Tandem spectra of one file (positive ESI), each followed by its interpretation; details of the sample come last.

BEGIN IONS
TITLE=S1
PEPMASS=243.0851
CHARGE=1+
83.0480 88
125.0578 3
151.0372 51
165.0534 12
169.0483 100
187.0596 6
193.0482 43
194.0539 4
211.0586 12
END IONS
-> Likely formula C11H14O6 ([M+H]+, ion C11H15O6+). tR 65 s.
Peak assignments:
211.0586 C10H11O5+ (loss of CH4O)
193.0482 C10H9O4+ (loss of CH6O2)
187.0596 C8H11O5+ (loss of C3H4O)
169.0483 C8H9O4+ (loss of C3H6O2)
165.0534 C9H9O3+ (loss of C2H6O3)
83.0480 C5H7O+

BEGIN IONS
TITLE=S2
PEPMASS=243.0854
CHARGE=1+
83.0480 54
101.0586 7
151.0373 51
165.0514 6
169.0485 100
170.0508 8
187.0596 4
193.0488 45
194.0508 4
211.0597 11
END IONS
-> Likely formula C11H14O6 ([M+H]+, ion C11H15O6+). tR 67 s.
Peak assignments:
211.0597 C10H11O5+ (loss of CH4O)
193.0488 C10H9O4+ (loss of CH6O2)
187.0596 C8H11O5+ (loss of C3H4O)
169.0485 C8H9O4+ (loss of C3H6O2)
101.0586 C5H9O2+
83.0480 C5H7O+

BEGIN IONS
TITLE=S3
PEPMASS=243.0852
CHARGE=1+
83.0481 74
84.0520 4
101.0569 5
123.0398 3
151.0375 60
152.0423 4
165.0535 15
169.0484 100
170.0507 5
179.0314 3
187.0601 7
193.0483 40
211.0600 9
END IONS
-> Likely formula C11H14O6 ([M+H]+, ion C11H15O6+). tR 69 s.
Peak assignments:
211.0600 C10H11O5+ (loss of CH4O)
193.0483 C10H9O4+ (loss of CH6O2)
187.0601 C8H11O5+ (loss of C3H4O)
169.0484 C8H9O4+ (loss of C3H6O2)
165.0535 C9H9O3+ (loss of C2H6O3)
151.0375 C8H7O3+ (loss of C3H8O3)
83.0481 C5H7O+

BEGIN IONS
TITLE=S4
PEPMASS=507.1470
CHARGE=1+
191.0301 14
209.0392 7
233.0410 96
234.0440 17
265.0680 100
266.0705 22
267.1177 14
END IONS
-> Ion formula C22H28NaO12+; adduct and structure open. tR 73 s.
Peak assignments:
265.0680 C11H14NaO6+
233.0410 C10H10NaO5+
191.0301 C8H8NaO4+

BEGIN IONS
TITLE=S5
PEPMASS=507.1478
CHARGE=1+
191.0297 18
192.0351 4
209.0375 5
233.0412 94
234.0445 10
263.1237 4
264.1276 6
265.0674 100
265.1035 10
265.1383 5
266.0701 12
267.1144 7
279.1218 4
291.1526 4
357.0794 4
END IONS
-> Ion formula C22H28NaO12+; adduct and structure open. tR 75 s.
Peak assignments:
265.1035 C12H18NaO5+
265.0674 C11H14NaO6+
233.0412 C10H10NaO5+
191.0297 C8H8NaO4+

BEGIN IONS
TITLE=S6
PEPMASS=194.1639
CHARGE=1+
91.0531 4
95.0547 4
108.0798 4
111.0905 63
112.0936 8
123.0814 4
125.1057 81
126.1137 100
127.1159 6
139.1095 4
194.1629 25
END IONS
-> Ion formula C11H20N3+; adduct and structure open. tR 81 s.
Peak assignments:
194.1629 C11H20N3+ (precursor)
111.0905 C6H11N2+ (loss of C5H9N)
108.0798 C7H10N+ (loss of C4H10N2)
91.0531 C7H7+

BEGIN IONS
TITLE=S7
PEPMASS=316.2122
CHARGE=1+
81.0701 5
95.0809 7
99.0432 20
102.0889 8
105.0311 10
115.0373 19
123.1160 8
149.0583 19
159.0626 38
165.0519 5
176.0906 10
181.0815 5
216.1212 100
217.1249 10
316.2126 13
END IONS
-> Likely formula C16H29NO5 ([M+H]+, ion C16H30NO5+). tR 85 s.
Possible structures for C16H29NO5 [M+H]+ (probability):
COC(=O)CCC(=O)OCCN1C(C)(C)CC(O)CC1(C)C, p=0.62
C=C(CC(=O)OC)OOCCN1C(C)(C)CC(O)CC1(C)C, p=0.06
COC(=O)CCC(=O)OCCN1C(C)(C)CCC(O)C1(C)C, p=0.03
none of these, p=0.29
Peak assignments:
316.2126 C16H30NO5+ (precursor)
216.1212 C10H18NO4+
176.0906 C7H14NO4+
149.0583 C9H9O2+
123.1160 C9H15+
99.0432 C5H7O2+
81.0701 C6H9+

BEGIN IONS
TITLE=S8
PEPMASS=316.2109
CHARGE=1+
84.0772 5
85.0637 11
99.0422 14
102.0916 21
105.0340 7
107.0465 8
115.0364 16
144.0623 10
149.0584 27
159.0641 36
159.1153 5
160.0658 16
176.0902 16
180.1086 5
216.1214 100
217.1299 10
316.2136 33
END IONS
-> Likely formula C16H29NO5 ([M+H]+, ion C16H30NO5+). tR 86 s.
Possible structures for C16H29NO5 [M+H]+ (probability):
COC(=O)CCC(=O)OCCN1C(C)(C)CC(O)CC1(C)C, p=0.62
C=C(CC(=O)OC)OOCCN1C(C)(C)CC(O)CC1(C)C, p=0.06
COC(=O)CCC(=O)OCCN1C(C)(C)CCC(O)C1(C)C, p=0.03
none of these, p=0.29
Peak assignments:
316.2136 C16H30NO5+ (precursor)
216.1214 C10H18NO4+
176.0902 C7H14NO4+
159.1153 C12H15+
159.0641 C7H11O4+
149.0584 C9H9O2+
105.0340 C7H5O+
102.0916 C5H12NO+
85.0637 C5H9O+

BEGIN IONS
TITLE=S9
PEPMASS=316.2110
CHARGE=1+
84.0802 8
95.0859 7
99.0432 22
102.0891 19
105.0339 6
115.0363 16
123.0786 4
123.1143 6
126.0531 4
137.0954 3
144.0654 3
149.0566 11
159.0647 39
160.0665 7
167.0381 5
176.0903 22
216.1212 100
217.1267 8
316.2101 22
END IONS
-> Likely formula C16H29NO5 ([M+H]+, ion C16H30NO5+). tR 87 s.
Possible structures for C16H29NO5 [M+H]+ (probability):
COC(=O)CCC(=O)OCCN1C(C)(C)CC(O)CC1(C)C, p=0.63
C=C(CC(=O)OC)OOCCN1C(C)(C)CC(O)CC1(C)C, p=0.06
COC(=O)CCC(=O)OCCN1C(C)(C)CCC(O)C1(C)C, p=0.03
none of these, p=0.28
Peak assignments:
316.2101 C16H30NO5+ (precursor)
216.1212 C10H18NO4+
176.0903 C7H14NO4+
159.0647 C7H11O4+
105.0339 C7H5O+
99.0432 C5H7O2+
95.0859 C7H11+
84.0802 C5H10N+

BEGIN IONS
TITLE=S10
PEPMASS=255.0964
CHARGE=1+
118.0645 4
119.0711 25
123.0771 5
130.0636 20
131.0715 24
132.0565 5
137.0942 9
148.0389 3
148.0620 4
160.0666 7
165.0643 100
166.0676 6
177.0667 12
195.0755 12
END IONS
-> Ion formula C11H15N2O5+; adduct and structure open. Class: Benzene and substituted derivatives. tR 90 s.
Peak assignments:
195.0755 C9H11N2O3+ (loss of C2H4O2)
177.0667 C9H9N2O2+ (loss of C2H6O3)
165.0643 C8H9N2O2+ (loss of C3H6O3)
131.0715 C9H9N+•
123.0771 C3H11N2O3+
119.0711 C5H11O3+

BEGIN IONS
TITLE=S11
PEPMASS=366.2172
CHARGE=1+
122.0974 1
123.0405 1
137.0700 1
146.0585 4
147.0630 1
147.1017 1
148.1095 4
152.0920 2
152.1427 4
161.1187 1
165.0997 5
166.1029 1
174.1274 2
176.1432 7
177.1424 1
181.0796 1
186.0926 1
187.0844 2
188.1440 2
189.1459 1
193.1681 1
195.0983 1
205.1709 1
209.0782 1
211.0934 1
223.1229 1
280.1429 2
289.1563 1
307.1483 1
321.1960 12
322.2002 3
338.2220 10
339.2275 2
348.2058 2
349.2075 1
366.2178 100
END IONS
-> Likely formula C22H27N3O2 ([M+H]+, ion C22H28N3O2+). tR 140 s.
Peak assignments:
366.2178 C22H28N3O2+ (precursor)
348.2058 C22H26N3O+ (loss of H2O)
338.2220 C21H28N3O+ (loss of CO)
321.1960 C21H25N2O+ (loss of CH3NO)
280.1429 C17H18N3O+ (loss of C5H10O)
223.1229 C15H15N2+
205.1709 C13H21N2+
195.0983 C9H13N3O2+•
193.1681 C12H21N2+
188.1440 C13H18N+
176.1432 C12H18N+
174.1274 C12H16N+
152.1427 C10H18N+
146.0585 C9H8NO+
137.0700 C7H9N2O+
122.0974 C8H12N+

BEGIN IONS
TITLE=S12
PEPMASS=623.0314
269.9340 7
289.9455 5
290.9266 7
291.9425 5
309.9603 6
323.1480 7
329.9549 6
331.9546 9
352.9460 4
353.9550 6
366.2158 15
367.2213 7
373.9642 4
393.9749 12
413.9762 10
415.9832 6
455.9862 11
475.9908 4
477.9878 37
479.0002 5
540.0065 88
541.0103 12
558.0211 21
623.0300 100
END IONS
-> No confident match or formula. tR 143 s.

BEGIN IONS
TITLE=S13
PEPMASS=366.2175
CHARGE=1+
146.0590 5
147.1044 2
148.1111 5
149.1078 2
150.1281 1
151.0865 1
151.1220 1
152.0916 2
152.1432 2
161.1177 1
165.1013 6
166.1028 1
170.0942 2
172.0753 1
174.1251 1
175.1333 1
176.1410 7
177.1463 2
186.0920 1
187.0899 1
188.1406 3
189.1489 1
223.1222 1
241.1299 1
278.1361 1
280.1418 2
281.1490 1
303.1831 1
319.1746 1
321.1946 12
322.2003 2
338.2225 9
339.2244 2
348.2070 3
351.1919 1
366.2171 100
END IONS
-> Likely formula C22H27N3O2 ([M+H]+, ion C22H28N3O2+). tR 144 s.
Peak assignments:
366.2171 C22H28N3O2+ (precursor)
348.2070 C22H26N3O+ (loss of H2O)
338.2225 C21H28N3O+ (loss of CO)
321.1946 C21H25N2O+ (loss of CH3NO)
303.1831 C21H23N2+ (loss of CH5NO2)
280.1418 C17H18N3O+ (loss of C5H10O)
223.1222 C15H15N2+
186.0920 C12H12NO+
172.0753 C11H10NO+
165.1013 C9H13N2O+
152.1432 C10H18N+
151.1220 C9H15N2+
151.0865 C8H11N2O+
150.1281 C10H16N+
149.1078 C9H13N2+
148.1111 C10H14N+
147.1044 C10H13N+•
146.0590 C9H8NO+

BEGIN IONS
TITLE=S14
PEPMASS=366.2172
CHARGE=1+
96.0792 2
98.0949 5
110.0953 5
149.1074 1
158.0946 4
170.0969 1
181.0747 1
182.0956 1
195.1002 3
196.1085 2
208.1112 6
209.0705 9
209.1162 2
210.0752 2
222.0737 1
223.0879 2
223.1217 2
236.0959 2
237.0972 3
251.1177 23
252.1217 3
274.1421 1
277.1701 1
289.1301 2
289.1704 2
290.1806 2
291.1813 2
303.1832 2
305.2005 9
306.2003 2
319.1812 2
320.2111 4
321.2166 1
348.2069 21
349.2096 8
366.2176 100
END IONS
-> Likely formula C22H27N3O2 ([M+H]+, ion C22H28N3O2+). tR 158 s.
Peak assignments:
366.2176 C22H28N3O2+ (precursor)
348.2069 C22H26N3O+ (loss of H2O)
320.2111 C21H26N3+ (loss of CH2O2)
319.1812 C21H23N2O+ (loss of CH5NO)
305.2005 C21H25N2+ (loss of CH3NO2)
303.1832 C21H23N2+ (loss of CH5NO2)
289.1704 C20H21N2+ (loss of C2H7NO2)
277.1701 C19H21N2+ (loss of C3H7NO2)
251.1177 C16H15N2O+
223.1217 C15H15N2+
209.0705 C13H9N2O+
208.1112 C15H14N+
196.1085 C9H14N3O2+
195.1002 C9H13N3O2+•
182.0956 C13H12N+
181.0747 C12H9N2+
170.0969 C12H12N+
149.1074 C9H13N2+
110.0953 C7H12N+

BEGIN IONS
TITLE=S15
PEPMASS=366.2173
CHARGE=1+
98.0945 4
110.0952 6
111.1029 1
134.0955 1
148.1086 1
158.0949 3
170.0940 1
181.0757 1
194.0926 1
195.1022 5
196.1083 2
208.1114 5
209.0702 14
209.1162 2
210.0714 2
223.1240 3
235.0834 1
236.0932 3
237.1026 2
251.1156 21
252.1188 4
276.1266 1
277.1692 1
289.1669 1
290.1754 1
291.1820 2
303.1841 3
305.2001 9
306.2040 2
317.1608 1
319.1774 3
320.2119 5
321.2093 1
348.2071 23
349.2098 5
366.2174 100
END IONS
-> Likely formula C22H27N3O2 ([M+H]+, ion C22H28N3O2+). tR 159 s.
Peak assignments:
366.2174 C22H28N3O2+ (precursor)
348.2071 C22H26N3O+ (loss of H2O)
320.2119 C21H26N3+ (loss of CH2O2)
319.1774 C21H23N2O+ (loss of CH5NO)
305.2001 C21H25N2+ (loss of CH3NO2)
303.1841 C21H23N2+ (loss of CH5NO2)
277.1692 C19H21N2+ (loss of C3H7NO2)
251.1156 C16H15N2O+
237.1026 C15H13N2O+
236.0932 C15H12N2O+•
223.1240 C15H15N2+
209.0702 C13H9N2O+
208.1114 C15H14N+
194.0926 C9H12N3O2+
181.0757 C12H9N2+
158.0949 C11H12N+
148.1086 C5H14N3O2+
134.0955 C9H12N+
110.0952 C7H12N+

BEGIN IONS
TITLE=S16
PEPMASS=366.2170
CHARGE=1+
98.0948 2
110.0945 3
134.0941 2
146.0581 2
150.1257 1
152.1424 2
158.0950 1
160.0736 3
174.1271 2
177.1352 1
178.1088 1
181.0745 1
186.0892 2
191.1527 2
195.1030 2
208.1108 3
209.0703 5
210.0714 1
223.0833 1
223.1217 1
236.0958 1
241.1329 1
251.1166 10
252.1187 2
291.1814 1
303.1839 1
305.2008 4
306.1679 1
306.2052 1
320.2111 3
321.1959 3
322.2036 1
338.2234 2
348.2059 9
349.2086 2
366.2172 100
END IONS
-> Likely formula C22H27N3O2 ([M+H]+, ion C22H28N3O2+). tR 163 s.
Peak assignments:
366.2172 C22H28N3O2+ (precursor)
348.2059 C22H26N3O+ (loss of H2O)
338.2234 C21H28N3O+ (loss of CO)
321.1959 C21H25N2O+ (loss of CH3NO)
320.2111 C21H26N3+ (loss of CH2O2)
305.2008 C21H25N2+ (loss of CH3NO2)
303.1839 C21H23N2+ (loss of CH5NO2)
251.1166 C16H15N2O+
241.1329 C15H17N2O+
223.1217 C15H15N2+
209.0703 C13H9N2O+
208.1108 C15H14N+
195.1030 C14H13N+•
191.1527 C12H19N2+
181.0745 C12H9N2+
178.1088 C10H14N2O+•
174.1271 C12H16N+
158.0950 C11H12N+
152.1424 C10H18N+

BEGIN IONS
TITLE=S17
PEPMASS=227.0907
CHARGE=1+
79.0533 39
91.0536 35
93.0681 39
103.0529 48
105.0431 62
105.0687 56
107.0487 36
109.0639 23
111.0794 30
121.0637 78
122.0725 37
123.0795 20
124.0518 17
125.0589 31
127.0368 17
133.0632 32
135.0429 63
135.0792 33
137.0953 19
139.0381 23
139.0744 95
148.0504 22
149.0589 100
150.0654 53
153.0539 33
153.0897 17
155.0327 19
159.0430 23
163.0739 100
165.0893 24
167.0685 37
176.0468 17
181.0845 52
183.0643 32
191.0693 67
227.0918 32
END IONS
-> Ion formula C11H15O5+; adduct and structure open. tR 166 s.
Peak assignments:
227.0918 C11H15O5+ (precursor)
191.0693 C11H11O3+ (loss of 2 H2O)
183.0643 C9H11O4+ (loss of C2H4O)
181.0845 C10H13O3+ (loss of CH2O2)
176.0468 C10H8O3+•
163.0739 C10H11O2+ (loss of CH2O2 + H2O)
159.0430 C10H7O2+ (loss of CH8O3)
155.0327 C7H7O4+ (loss of C4H8O)
153.0897 C9H13O2+ (loss of C2H2O3)
153.0539 C8H9O3+ (loss of C3H6O2)
149.0589 C9H9O2+ (loss of C2H6O3)
148.0504 C9H8O2+•
139.0744 C8H11O2+ (loss of C3H4O3)
139.0381 C7H7O3+ (loss of C4H8O2)
137.0953 C9H13O+ (loss of C2H2O4)
135.0792 C9H11O+ (loss of C2H4O4)
135.0429 C8H7O2+ (loss of C3H8O3)
125.0589 C7H9O2+
124.0518 C7H8O2+•
123.0795 C8H11O+
122.0725 C8H10O+•
121.0637 C8H9O+
111.0794 C7H11O+
109.0639 C7H9O+
107.0487 C7H7O+
105.0687 C8H9+
103.0529 C8H7+
91.0536 C7H7+
79.0533 C6H7+

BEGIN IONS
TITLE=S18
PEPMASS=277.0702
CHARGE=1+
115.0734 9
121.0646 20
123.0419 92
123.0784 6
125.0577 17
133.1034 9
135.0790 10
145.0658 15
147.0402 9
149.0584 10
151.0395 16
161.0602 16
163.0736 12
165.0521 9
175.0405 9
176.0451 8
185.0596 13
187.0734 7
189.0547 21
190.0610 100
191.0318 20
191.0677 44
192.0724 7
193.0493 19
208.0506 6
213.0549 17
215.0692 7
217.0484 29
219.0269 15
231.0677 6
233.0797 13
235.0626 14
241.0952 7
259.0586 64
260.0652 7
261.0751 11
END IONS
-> Likely formula C14H12O6 ([M+H]+, ion C14H13O6+). tR 169 s.
Peak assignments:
259.0586 C14H11O5+ (loss of H2O)
233.0797 C13H13O4+ (loss of CO2)
219.0269 C11H7O5+ (loss of C3H6O)
217.0484 C12H9O4+ (loss of C2H4O2)
215.0692 C13H11O3+ (loss of CH2O3)
213.0549 C13H9O3+ (loss of CH2O2 + H2O)
193.0493 C10H9O4+ (loss of C4H4O2)
190.0610 C11H10O3+•
189.0547 C11H9O3+ (loss of C3H4O3)
185.0596 C12H9O2+ (loss of C2H4O4)
161.0602 C10H9O2+
151.0395 C8H7O3+
149.0584 C9H9O2+
121.0646 C8H9O+

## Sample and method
Sample origin: Penicillium janczewskii
Acquired on: impact HD
Preparation in this study: Fungi grown on Cheerios-based solid medium, extracted, and analysed by LC-MS/MS on a Bruker impact HD QTOF.
Medium: Cheerios-based medium
Material: fungal culture extract
Study: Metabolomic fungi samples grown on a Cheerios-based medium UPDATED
